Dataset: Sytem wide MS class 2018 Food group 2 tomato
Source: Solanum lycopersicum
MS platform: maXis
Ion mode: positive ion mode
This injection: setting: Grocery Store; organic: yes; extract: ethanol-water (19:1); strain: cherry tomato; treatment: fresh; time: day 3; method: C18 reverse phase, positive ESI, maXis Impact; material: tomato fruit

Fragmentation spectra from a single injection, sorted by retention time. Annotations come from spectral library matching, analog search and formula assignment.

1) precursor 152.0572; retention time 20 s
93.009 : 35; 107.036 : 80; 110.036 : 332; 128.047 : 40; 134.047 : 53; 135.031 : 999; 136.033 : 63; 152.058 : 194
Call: Neutral formula C5H5N5O ([M+H]+); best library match guanine, SMILES Nc1nc(O)c2[nH]cnc2n1. Could also be Isoguanine (Nc1nc(=O)[nH]c2nc[nH]c12). Class: Organoheterocyclic compounds / Imidazopyrimidines.
Fragment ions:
  110.036 = C4H4N3O+ (loss of CH2N2)
  134.047 = C5H4N5+ (loss of H2O)
  135.031 = C5H3N4O+ (loss of NH3)
  152.058 = C5H6N5O+ (precursor)

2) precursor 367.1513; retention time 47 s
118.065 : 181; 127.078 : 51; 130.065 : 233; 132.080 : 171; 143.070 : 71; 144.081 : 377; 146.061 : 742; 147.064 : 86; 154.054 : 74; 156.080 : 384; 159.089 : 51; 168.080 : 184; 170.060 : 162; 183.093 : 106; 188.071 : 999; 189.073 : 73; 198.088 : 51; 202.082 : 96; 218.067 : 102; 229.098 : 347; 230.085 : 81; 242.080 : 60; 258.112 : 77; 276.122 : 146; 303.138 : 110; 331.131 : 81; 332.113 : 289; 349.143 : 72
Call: [M+H]+ of C17H22N2O7. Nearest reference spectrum 1-beta-D-Glucopyranosyl-L-tryptophan, NC(Cc1cn(C2OC(CO)C(O)C(O)C2O)c2ccccc12)C(=O)O; the fit is partial, so an isomer is as likely. Class: Nucleosides, nucleotides, and analogues / Nucleoside and nucleotide analogues.
Fragment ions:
  118.065 = C8H8N+
  130.065 = C9H8N+
  143.070 = C7H11O3+
  144.081 = C10H10N+
  146.061 = C9H8NO+
  156.080 = C11H10N+
  168.080 = C12H10N+
  170.060 = C11H8NO+
  183.093 = C12H11N2+
  188.071 = C11H10NO2+
  218.067 = C8H12NO6+
  229.098 = C13H13N2O2+
  258.112 = C15H16NO3+
  332.113 = C17H18NO6+ (loss of H2O + NH3)

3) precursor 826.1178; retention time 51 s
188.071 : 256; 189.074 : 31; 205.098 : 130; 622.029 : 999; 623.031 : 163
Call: No annotation.

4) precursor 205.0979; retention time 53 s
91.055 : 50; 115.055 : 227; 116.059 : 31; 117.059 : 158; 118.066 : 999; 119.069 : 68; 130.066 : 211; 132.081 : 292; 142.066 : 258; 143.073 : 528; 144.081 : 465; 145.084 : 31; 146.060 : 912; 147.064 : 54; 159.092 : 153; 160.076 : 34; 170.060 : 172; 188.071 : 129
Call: Neutral formula C11H12N2O2 ([M+H]+); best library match Tryptophan, SMILES NC(Cc1c[nH]c2ccccc12)C(=O)O. Belongs to Indoles and derivatives.
Fragment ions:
  91.055 = C7H7+
  115.055 = C9H7+ (loss of C2H6N2O2)
  118.066 = C8H8N+ (piece *c1c[nH]c2ccccc12)
  130.066 = C9H8N+ indolylmethyl (quinolinium)
  132.081 = C9H10N+ (piece *Cc1c[nH]c2ccccc12)
  142.066 = C10H8N+ (loss of CH5NO2)
  143.073 = C10H9N+•
  144.081 = C10H10N+ (loss of CH3NO2)
  146.060 = C9H8NO+ (loss of C2H5NO)
  159.092 = C10H11N2+ tryptophan immonium
  170.060 = C11H8NO+ (loss of H2O + NH3)
  188.071 = C11H10NO2+ (loss of NH3)

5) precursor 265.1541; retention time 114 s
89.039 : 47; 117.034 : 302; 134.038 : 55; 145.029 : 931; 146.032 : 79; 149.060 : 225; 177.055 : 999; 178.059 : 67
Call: Feruloylputrescine, C14H20N2O3, [M+H]+, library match (level 2). SMILES COc1cc(C=CC(=O)NCCCCN)ccc1O. Compound class: Phenylpropanoids and polyketides > Cinnamic acids and derivatives.
Fragment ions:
  89.039 = C7H5+
  117.034 = C8H5O+
  145.029 = C9H5O2+
  149.060 = C9H9O2+ (piece *C=Cc1ccc(O)c(OC)c1)
  177.055 = C10H9O3+ feruloyl acylium

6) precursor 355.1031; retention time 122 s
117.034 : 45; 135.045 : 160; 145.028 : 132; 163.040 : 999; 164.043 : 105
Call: Neutral formula C16H18O9 ([M+H]+); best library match Chlorogenic Acid, SMILES O=C(C=Cc1ccc(O)c(O)c1)OC1CC(O)(C(=O)O)CC(O)C1O. Ambiguous: Cryptochlorogenic acid (O=C(C=Cc1ccc(O)c(O)c1)OC1C(O)CC(O)(C(=O)O)CC1O) fits too. Belongs to Organic oxygen compounds > Organooxygen compounds.
Fragment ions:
  117.034 = C8H5O+
  135.045 = C8H7O2+
  145.028 = C9H5O2+
  163.040 = C9H7O3+

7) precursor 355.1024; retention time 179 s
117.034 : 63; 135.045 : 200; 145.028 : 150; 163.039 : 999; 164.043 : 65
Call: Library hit: Chlorogenic Acid; C16H18O9; [M+H]+; O=C(C=Cc1ccc(O)c(O)c1)OC1CC(O)(C(=O)O)CC(O)C1O. Could also be Cryptochlorogenic acid (O=C(C=Cc1ccc(O)c(O)c1)OC1C(O)CC(O)(C(=O)O)CC1O). Belongs to Organic oxygen compounds / Organooxygen compounds.
Fragment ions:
  117.034 = C8H5O+
  135.045 = C8H7O2+
  145.028 = C9H5O2+
  163.039 = C9H7O3+

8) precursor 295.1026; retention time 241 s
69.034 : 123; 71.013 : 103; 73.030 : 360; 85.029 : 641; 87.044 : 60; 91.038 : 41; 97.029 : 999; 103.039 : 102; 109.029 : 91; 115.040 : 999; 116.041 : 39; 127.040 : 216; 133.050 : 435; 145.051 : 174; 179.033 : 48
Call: The ion is C11H19O9+. Confidence 1.00.
Fragment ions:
  69.034 = C4H5O+
  71.013 = C3H3O2+
  85.029 = C4H5O2+
  87.044 = C4H7O2+
  91.038 = C3H7O3+
  97.029 = C5H5O2+
  103.039 = C4H7O3+
  109.029 = C6H5O2+
  115.040 = C5H7O3+
  127.040 = C6H7O3+
  133.050 = C5H9O4+
  145.051 = C6H9O4+
  179.033 = C9H7O4+

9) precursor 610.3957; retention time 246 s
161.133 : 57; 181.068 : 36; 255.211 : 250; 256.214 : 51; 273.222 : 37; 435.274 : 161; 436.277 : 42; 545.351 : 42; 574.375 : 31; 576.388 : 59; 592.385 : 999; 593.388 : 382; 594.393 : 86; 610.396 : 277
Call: Likely formula C33H55NO9 ([M+H]+, ion C33H56NO9+). Class: Steroids and steroid derivatives. Confidence 0.95.
Possible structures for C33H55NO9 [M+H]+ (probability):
  18% CC1C2C(CC3C4CCC5CC(OC6OC(CO)C(O)C(O)C6O)CCC5(C)C4CCC32C)OC12NCC(CO)CC2O (in silico)
  82% other
Fragment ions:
  161.133 = C12H17+
  255.211 = C19H27+
  435.274 = C25H39O6+
  545.351 = C32H49O7+ (loss of CH7NO2)
  592.385 = C33H54NO8+ (loss of H2O)
  610.396 = C33H56NO9+ (precursor)

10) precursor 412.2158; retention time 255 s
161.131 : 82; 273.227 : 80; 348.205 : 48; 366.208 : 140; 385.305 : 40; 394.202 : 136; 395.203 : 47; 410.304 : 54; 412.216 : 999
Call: No confident match or formula.

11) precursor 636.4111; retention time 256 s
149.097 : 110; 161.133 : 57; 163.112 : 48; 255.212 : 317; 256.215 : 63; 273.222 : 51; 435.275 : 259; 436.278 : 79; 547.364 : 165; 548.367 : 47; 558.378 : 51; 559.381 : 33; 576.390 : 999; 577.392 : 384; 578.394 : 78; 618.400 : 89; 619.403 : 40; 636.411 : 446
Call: Likely formula C35H57NO9 ([M+H]+, ion C35H58NO9+). Class: Steroids and steroid derivatives. Confidence 0.95.
Possible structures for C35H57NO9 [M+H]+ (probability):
  19% CC(=O)OC1CC(C)CNC12OC1CC3C4CCC5CC(OC6OC(CO)C(O)C(O)C6O)CCC5(C)C4CCC3(C)C1C2C (in silico)
  81% other
Fragment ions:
  149.097 = C10H13O+
  161.133 = C12H17+
  163.112 = C11H15O+
  255.212 = C19H27+
  273.222 = C19H29O+
  435.275 = C25H39O6+
  547.364 = C32H51O7+ (loss of C3H7NO2)
  576.390 = C33H54NO7+ (loss of C2H4O2)
  618.400 = C35H56NO8+ (loss of H2O)
  636.411 = C35H58NO9+ (precursor)

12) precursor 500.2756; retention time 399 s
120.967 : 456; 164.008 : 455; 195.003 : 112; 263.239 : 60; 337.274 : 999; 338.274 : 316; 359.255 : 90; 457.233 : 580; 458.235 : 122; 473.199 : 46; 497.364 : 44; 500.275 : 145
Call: [M+Na]+ of LPE 18:2, C23H44NO7P. Confidence 0.92.
Fragment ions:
  164.008 = C2H8NNaO4P+
  195.003 = C3H9NaO6P+
  263.239 = C18H31O+
  359.255 = C21H36NaO3+
  457.233 = C21H39NaO7P+ (loss of C2H5N)
  500.275 = C23H44NNaO7P+ (precursor)

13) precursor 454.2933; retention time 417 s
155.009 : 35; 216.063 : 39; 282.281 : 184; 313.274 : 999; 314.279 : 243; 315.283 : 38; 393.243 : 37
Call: Lipid: LPE 16:0 (C21H44NO7P, [M+H]+).
Fragment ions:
  282.281 = C18H36NO+
  313.274 = C19H37O3+

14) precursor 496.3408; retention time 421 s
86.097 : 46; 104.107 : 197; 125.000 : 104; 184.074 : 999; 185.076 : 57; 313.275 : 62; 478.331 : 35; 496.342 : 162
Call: Lipid: LPC 16:0 (C24H50NO7P, [M+H]+).
Fragment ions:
  86.097 = C5H12N+
  104.107 = C5H14NO+
  125.000 = C2H6O4P+
  184.074 = C5H15NO4P+
  313.275 = C19H37O3+
  496.342 = C24H51NO7P+ (precursor)

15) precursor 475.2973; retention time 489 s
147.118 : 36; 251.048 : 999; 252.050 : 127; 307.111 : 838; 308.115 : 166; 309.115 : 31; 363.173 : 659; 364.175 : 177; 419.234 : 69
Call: Likely formula C28H43O4P ([M+H]+, ion C28H44O4P+). Class: Organic phosphoric acids and derivatives. Confidence 0.90.
Possible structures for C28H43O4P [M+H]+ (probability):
  30% bis(2,4-ditert-butylphenyl) hydrogen phosphate, CC(C)(C)c1ccc(OP(=O)(O)Oc2ccc(C(C)(C)C)cc2C(C)(C)C)c(C(C)(C)C)c1
  7% bis(2,6-ditert-butylphenyl) hydrogen phosphate, CC(C)(C)c1cccc(C(C)(C)C)c1OP(=O)(O)Oc1c(C(C)(C)C)cccc1C(C)(C)C
  4% CC(C)(C)CC(C)(C)c1ccc(OP(=O)(O)Oc2ccc(C(C)(C)CC(C)(C)C)cc2)cc1
  3% bis(3,5-ditert-butylphenyl) hydrogen phosphate, CC(C)(C)c1cc(OP(=O)(O)Oc2cc(C(C)(C)C)cc(C(C)(C)C)c2)cc(C(C)(C)C)c1
  56% other
Fragment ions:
  251.048 = C12H12O4P+
  307.111 = C16H20O4P+
  363.173 = C20H28O4P+
  419.234 = C24H36O4P+ (loss of C4H8)

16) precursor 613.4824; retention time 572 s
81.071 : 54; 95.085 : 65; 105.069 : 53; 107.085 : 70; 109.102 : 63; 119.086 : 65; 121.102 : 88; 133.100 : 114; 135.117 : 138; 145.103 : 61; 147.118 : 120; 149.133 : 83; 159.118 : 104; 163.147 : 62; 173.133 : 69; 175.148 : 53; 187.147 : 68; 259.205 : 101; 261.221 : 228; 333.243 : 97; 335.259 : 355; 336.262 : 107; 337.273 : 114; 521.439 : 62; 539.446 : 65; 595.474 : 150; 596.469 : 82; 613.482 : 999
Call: Likely formula C39H64O5 ([M+H]+, ion C39H65O5+). Class: Glycerolipids. Confidence 0.94.
Fragment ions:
  81.071 = C6H9+
  95.085 = C7H11+
  105.069 = C8H9+
  107.085 = C8H11+
  109.102 = C8H13+
  119.086 = C9H11+
  121.102 = C9H13+
  135.117 = C10H15+
  147.118 = C11H15+
  149.133 = C11H17+
  159.118 = C12H15+
  173.133 = C13H17+
  175.148 = C13H19+
  259.205 = C18H27O+
  261.221 = C18H29O+
  333.243 = C21H33O3+
  335.259 = C21H35O3+
  337.273 = C21H37O3+
  521.439 = C36H57O2+ (loss of C3H8O3)
  539.446 = C36H59O3+ (loss of C3H6O2)
  595.474 = C39H63O4+ (loss of H2O)
  613.482 = C39H65O5+ (precursor)

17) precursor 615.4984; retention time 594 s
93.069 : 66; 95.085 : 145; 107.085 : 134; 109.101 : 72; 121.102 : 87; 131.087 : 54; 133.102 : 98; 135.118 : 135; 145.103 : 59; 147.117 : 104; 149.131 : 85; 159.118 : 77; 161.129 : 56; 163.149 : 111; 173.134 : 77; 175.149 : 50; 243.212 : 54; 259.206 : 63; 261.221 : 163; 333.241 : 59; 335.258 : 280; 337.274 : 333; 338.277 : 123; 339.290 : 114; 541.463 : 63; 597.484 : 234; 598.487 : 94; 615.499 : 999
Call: Tentative composition C39H67O5+.
Fragment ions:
  93.069 = C7H9+
  95.085 = C7H11+
  107.085 = C8H11+
  109.101 = C8H13+
  121.102 = C9H13+
  131.087 = C10H11+
  133.102 = C10H13+
  135.118 = C10H15+
  145.103 = C11H13+
  147.117 = C11H15+
  159.118 = C12H15+
  163.149 = C12H19+
  173.134 = C13H17+
  175.149 = C13H19+
  243.212 = C18H27+
  259.206 = C18H27O+
  261.221 = C18H29O+
  335.258 = C21H35O3+
  337.274 = C21H37O3+
  339.290 = C21H39O3+
  541.463 = C36H61O3+ (loss of C3H6O2)
  615.499 = C39H67O5+ (precursor)

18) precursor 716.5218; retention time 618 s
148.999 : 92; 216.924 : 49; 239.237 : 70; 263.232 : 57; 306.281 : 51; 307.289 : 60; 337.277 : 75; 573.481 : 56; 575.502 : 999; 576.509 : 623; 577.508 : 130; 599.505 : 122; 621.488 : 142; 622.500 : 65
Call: Lipid: PE 34:2 (C39H74NO8P, [M+H]+).
Fragment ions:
  148.999 = C4H6O4P+
  239.237 = C16H31O+
  306.281 = C20H36NO+
  575.502 = C37H67O4+
  621.488 = C34H70O7P+ (loss of C5H5NO)
  622.500 = C37H69NO4P+ (loss of C2H6O4)

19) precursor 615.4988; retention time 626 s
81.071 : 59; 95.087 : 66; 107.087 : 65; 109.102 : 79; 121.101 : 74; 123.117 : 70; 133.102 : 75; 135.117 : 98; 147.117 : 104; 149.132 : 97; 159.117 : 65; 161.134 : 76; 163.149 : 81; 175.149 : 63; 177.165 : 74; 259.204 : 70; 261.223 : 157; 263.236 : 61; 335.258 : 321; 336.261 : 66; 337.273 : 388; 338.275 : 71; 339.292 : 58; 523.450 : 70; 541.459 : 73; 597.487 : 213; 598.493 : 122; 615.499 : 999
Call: Tentative composition C39H67O5+.
Fragment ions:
  81.071 = C6H9+
  95.087 = C7H11+
  107.087 = C8H11+
  109.102 = C8H13+
  121.101 = C9H13+
  123.117 = C9H15+
  133.102 = C10H13+
  135.117 = C10H15+
  147.117 = C11H15+
  149.132 = C11H17+
  159.117 = C12H15+
  163.149 = C12H19+
  175.149 = C13H19+
  177.165 = C13H21+
  261.223 = C18H29O+
  263.236 = C18H31O+
  335.258 = C21H35O3+
  337.273 = C21H37O3+
  339.292 = C21H39O3+
  523.450 = C36H59O2+ (loss of C3H8O3)
  597.487 = C39H65O4+ (loss of H2O)
  615.499 = C39H67O5+ (precursor)
